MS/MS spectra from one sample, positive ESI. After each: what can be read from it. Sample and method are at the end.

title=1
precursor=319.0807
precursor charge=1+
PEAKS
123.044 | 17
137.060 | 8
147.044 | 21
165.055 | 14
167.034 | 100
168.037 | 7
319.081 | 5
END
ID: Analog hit: 3`,4,4`,5,7-Pentahydroxyflavan | Oc1cc(O)c2c(c1)OC(c1ccc(O)c(O)c1)CC2O | [M+H]+ | delta +27.9949 | +CO. Formula C16H14O7, [M+H]+. Treat the relationship as a lead only. It comes off at 2.8 min.

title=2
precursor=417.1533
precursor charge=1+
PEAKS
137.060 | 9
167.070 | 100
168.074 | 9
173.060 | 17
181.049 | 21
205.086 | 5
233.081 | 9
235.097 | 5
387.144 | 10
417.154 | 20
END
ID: Ion formula C22H25O8+; adduct and structure open. Class: Furanoid lignans. Confidence 0.99. It comes off at 2.8 min.
Possible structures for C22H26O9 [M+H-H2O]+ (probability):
Ciwujiatone, COc1cc(C(=O)C2COC(c3cc(OC)c(O)c(OC)c3)C2CO)cc(OC)c1O (27%)
not listed (73%)

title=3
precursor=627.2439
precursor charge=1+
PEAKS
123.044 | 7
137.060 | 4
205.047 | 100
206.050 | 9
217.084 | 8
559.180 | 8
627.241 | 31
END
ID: Ion C31H40NaO12+, likely [M+Na]+ of C31H40O12; structure open. Class: Dibenzylbutane lignans. Confidence 0.95. It comes off at 2.8 min.
Possible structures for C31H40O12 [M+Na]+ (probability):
COc1cc(C(O)C(CO)Oc2c(OC)cc(C(O)C(CO)Oc3ccc(CCCO)cc3OC)cc2OC)ccc1O (in silico) (16%)
COc1cc(C(O)C(CO)Oc2ccc(C(O)C(CO)Oc3c(OC)cc(CCCO)cc3OC)cc2OC)ccc1O (15%)
not listed (69%)

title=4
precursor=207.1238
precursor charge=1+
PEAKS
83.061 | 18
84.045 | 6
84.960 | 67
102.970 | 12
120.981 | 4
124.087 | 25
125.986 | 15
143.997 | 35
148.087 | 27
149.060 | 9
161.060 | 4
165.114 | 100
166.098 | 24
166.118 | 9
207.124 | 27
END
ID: Ion formula C10H15N4O+; adduct and structure open. Confidence 0.96. It comes off at 2.8 min.

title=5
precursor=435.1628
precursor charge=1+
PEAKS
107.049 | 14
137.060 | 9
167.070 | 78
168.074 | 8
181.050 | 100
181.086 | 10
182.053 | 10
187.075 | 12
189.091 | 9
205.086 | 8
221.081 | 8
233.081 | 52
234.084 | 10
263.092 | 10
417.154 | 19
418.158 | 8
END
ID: Ion C22H27O9+, likely [M+H]+ of C22H26O9; structure open. Class: Furanoid lignans. Confidence 0.97. It comes off at 2.8 min.
Possible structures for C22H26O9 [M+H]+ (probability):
Ciwujiatone, COc1cc(C(=O)C2COC(c3cc(OC)c(O)c(OC)c3)C2CO)cc(OC)c1O (49%)
not listed (51%)

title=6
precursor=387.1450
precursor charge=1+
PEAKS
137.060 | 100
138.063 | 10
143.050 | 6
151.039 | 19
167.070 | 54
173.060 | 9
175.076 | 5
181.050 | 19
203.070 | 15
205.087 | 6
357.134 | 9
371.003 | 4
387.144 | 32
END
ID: Ion formula C21H23O7+; adduct and structure open. Confidence 1.00. It comes off at 2.8 min.

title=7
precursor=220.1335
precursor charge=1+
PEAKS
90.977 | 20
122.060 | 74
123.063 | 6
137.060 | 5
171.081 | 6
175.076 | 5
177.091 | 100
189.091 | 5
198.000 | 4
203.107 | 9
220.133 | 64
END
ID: Ion formula C13H18NO2+; adduct and structure open. Confidence 0.94. It comes off at 2.8 min.
Possible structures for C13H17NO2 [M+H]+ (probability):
CN1CCc2c(c(O)c(O)c3c2CCC3)C1 (21%)
CN1CCc2c(O)c(O)c3c(c2C1)CCC3 (16%)
not listed (63%)

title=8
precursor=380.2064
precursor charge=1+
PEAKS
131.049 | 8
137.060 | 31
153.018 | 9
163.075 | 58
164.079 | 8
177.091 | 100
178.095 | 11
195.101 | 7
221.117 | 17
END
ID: Ion C20H30NO6+, likely [M+NH4]+ of C20H26O6; structure open. Confidence 0.98. It comes off at 2.9 min.

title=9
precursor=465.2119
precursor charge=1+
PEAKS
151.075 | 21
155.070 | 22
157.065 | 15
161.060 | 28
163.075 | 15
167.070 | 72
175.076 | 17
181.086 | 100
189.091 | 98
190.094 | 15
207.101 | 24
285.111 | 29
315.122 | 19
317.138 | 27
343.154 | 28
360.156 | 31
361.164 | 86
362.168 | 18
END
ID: Ion C24H33O9+, likely [M+H]+ of C24H32O9; structure open. Confidence 0.92. It comes off at 2.9 min.

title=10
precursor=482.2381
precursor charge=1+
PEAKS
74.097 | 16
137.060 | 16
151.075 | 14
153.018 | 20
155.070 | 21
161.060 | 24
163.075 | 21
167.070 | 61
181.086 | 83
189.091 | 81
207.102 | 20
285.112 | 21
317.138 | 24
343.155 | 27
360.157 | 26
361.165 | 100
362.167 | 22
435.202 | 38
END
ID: Ion C24H36NO9+, likely [M+NH4]+ of C24H32O9; structure open. Confidence 0.92. It comes off at 2.9 min.
Possible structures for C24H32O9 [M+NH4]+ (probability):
COc1cc(C2Oc3c(OC)cc(CCCO)cc3C2CO)cc(OC)c1OC(CO)CO (24%)
not listed (76%)

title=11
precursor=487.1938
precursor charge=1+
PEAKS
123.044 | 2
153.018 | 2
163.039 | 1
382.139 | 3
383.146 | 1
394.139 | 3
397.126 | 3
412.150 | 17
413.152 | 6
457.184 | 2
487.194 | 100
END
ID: Ion C24H32NaO9+, likely [M+Na]+ of C24H32O9; structure open. Class: 2-arylbenzofuran flavonoids. Confidence 0.93. It comes off at 2.9 min.
Possible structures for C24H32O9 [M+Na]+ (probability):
COc1cc(C2Oc3c(OC)cc(CCCO)cc3C2CO)cc(OC)c1OC(CO)CO (49%)
COc1cc(CC=Cc2cc(OC)c(OCC(O)CO)c(OC)c2)ccc1OCC(O)CO (6%)
COc1cc(C2Oc3c(OC)cc(CCCO)cc3C2CO)cc(CO)c1OC(CO)CO (4%)
not listed (41%)

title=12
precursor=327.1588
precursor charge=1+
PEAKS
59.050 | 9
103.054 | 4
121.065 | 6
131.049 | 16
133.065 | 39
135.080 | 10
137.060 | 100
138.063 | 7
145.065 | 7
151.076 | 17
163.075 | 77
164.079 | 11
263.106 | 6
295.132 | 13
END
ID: Ion formula C20H23O4+; adduct and structure open. Confidence 1.00. It comes off at 2.9 min.
Possible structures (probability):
Secoisolariciresinol, COc1cc(CC(CO)C(CO)Cc2ccc(O)c(OC)c2)ccc1O as [M+H-2H2O]+ (30%)
COc1ccc2c(c1)CC(C1COc3ccc(OC)cc3C1)CO2 as [M+H]+ (3%)
not listed (67%)

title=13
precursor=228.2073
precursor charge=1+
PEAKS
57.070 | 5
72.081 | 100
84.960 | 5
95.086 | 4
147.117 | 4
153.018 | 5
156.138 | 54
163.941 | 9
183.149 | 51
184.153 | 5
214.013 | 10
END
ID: Ion formula C12H26N3O+; adduct and structure open. Confidence 0.92. It comes off at 2.9 min.

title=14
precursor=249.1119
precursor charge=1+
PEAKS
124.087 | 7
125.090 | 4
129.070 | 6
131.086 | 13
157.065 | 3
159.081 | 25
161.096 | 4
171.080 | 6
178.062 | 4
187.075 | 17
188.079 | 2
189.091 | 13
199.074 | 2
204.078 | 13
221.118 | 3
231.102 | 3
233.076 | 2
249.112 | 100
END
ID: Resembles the [M+H-H2O]+ spectrum of 1-[3-hydroxy-2-(2-hydroxypropan-2-yl)-2,3-dihydro-1-benzofuran-5-yl]ethanone (CC(=O)c1ccc2c(c1)C(O)C(C(C)(C)O)O2, m/z 219.1016); the precursor differs by +CH2O. Ion formula C14H17O4+. The scaffold is a hypothesis. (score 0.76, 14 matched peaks). It comes off at 2.9 min.

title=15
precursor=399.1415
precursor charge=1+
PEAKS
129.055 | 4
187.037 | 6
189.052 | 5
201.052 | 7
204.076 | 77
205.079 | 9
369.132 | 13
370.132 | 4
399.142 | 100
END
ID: Ion C20H24NaO7+, likely [M+Na]+ of C20H24O7; structure open. Confidence 0.98. It comes off at 2.9 min.
Possible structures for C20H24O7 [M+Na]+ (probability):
COc1cc(C(=O)C(CO)Oc2ccc(CCCO)cc2OC)ccc1O (in silico) (21%)
not listed (79%)

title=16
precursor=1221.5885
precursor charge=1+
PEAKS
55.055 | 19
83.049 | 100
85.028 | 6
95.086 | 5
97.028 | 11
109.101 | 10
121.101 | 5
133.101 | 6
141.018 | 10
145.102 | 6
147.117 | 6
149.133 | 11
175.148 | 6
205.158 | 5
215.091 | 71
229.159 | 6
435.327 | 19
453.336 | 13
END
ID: Ion formula C58H93O27+; adduct and structure open. Confidence 0.98. It comes off at 2.9 min.

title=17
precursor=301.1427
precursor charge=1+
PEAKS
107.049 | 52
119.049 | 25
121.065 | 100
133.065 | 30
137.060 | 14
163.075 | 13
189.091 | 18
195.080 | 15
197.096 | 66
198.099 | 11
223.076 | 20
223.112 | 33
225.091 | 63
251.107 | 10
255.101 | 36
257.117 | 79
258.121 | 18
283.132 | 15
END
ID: Ion formula C18H21O4+; adduct and structure open. Confidence 1.00. It comes off at 2.9 min.

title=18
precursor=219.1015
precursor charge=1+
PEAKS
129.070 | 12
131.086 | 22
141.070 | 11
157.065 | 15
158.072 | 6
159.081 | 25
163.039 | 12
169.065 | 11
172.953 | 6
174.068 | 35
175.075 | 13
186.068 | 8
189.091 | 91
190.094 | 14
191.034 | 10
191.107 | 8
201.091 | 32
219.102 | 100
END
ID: Ion formula C13H15O3+; adduct and structure open. Confidence 1.00. It comes off at 2.9 min.

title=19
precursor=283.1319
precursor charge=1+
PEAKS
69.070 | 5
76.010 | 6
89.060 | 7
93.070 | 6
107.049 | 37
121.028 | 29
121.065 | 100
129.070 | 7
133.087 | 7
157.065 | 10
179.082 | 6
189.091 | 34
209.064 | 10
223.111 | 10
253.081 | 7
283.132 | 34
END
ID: Ion formula C18H19O3+; adduct and structure open. Confidence 1.00. It comes off at 2.9 min.
Possible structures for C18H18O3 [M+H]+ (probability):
Oc1ccc(C2Oc3ccc(O)cc3C3CCCC32)cc1 (35%)
not listed (65%)

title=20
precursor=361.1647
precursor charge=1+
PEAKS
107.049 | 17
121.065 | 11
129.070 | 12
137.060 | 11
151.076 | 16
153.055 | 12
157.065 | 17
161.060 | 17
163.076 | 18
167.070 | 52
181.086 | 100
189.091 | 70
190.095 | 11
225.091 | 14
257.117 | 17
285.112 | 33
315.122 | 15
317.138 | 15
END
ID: Ion formula C20H25O6+; adduct and structure open. Confidence 1.00. It comes off at 3.0 min.

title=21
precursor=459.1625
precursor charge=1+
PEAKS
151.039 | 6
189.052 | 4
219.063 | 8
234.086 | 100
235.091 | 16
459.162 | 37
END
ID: Ion C22H28NaO9+, likely [M+Na]+ of C22H28O9; structure open. Confidence 0.96. It comes off at 3.0 min.
Possible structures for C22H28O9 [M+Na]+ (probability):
COc1cc(C(=O)C(CO)Oc2c(OC)cc(CCCO)cc2OC)cc(OC)c1O (in silico) (17%)
not listed (83%)

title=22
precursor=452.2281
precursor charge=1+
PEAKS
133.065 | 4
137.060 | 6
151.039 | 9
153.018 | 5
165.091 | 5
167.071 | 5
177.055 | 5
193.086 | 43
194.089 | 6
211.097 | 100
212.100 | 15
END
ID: Ion C23H34NO8+, likely [M+NH4]+ of C23H30O8; structure open. Confidence 0.95. It comes off at 3.0 min.

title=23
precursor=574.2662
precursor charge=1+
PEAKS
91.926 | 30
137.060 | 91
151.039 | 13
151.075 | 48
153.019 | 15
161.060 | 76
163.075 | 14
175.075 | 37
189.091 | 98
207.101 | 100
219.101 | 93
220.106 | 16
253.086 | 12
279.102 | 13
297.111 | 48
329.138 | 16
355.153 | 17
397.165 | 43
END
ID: Ion C30H40NO10+, likely [M+NH4]+ of C30H36O10; structure open. Confidence 0.97. It comes off at 3.0 min.
Possible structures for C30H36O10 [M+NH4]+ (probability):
COc1cc(C(O)C(CO)Oc2ccc(C3Oc4c(OC)cc(CCCO)cc4C3CO)cc2OC)ccc1O (19%)
not listed (81%)

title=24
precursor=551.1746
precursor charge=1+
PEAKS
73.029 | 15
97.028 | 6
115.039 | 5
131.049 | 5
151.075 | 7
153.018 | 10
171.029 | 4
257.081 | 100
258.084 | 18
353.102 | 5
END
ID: Ion C26H31O13+, likely [M+H]+ of C26H30O13; structure open. Class: Flavonoids. Confidence 0.95. It comes off at 3.1 min.
Possible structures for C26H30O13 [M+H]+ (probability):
O=C1CC(c2ccccc2)Oc2cc(OC3OC(COC4OCC(O)C(O)C4O)C(O)C(O)C3O)cc(O)c21 (in silico) (13%)
O=C1CC(c2ccccc2)Oc2cc(OC3OC(CO)C(O)C(O)C3OC3OCC(O)C(O)C3O)cc(O)c21 (6%)
not listed (81%)

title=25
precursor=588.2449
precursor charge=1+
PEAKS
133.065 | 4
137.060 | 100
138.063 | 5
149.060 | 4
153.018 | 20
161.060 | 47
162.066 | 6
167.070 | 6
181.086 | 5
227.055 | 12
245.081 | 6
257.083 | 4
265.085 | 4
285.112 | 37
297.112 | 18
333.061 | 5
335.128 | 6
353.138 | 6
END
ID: Ion C30H38NO11+, likely [M+NH4]+ of C30H34O11; structure open. Confidence 0.94. It comes off at 3.1 min.

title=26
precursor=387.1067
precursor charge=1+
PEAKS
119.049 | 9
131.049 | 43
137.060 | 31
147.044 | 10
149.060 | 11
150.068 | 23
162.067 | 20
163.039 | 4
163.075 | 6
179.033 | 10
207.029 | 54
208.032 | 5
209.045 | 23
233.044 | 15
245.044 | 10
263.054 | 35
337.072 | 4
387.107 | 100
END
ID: Cleomiscosin A, COc1cc(C2Oc3c(OC)cc4ccc(=O)oc4c3OC2CO)ccc1O or a close isomer (C20H18O8, [M+H]+). Class: Coumarinolignans. Confidence 0.92. It comes off at 3.2 min.
Possible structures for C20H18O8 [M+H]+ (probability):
Cleomiscosin B, COc1cc(C2Oc3c(c(OC)cc4ccc(=O)oc34)OC2CO)ccc1O (13%)
Cleomiscosin A, COc1cc(C2Oc3c(OC)cc4ccc(=O)oc4c3OC2CO)ccc1O (12%)
not listed (75%)

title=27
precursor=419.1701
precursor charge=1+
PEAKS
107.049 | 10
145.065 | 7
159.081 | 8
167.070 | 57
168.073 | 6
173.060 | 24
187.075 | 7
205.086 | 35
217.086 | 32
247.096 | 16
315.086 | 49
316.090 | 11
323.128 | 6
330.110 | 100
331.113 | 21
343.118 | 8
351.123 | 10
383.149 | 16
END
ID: [M+H]+ of C22H26O8. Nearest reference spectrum syringaresinol, COc1cc(C2OCC3C(c4cc(OC)c(O)c(OC)c4)OCC23)cc(OC)c1O; the fit is partial, so an isomer is as likely. Class: Lignans, neolignans and related compounds / Furanoid lignans. It comes off at 3.2 min.

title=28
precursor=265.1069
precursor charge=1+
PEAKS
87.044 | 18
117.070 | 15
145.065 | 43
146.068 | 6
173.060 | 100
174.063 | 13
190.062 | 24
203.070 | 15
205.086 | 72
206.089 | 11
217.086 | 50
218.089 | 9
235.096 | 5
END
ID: Ion formula C14H17O5+; adduct and structure open. Confidence 1.00. It comes off at 3.2 min.

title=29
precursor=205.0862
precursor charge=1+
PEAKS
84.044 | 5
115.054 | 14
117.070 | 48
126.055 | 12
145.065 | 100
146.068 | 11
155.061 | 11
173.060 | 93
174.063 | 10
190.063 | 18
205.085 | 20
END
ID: Ion formula C12H13O3+; adduct and structure open. Confidence 1.00. It comes off at 3.3 min.

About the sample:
Species: Mus musculus
MS platform: Q Exactive
Study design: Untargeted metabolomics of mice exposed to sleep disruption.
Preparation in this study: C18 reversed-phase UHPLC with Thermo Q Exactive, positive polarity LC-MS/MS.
Strain: C57BL/6N
Treatment: sleep disruption (group not specified)
Method: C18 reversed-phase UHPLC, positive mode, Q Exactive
Title: ONR MouseStudy
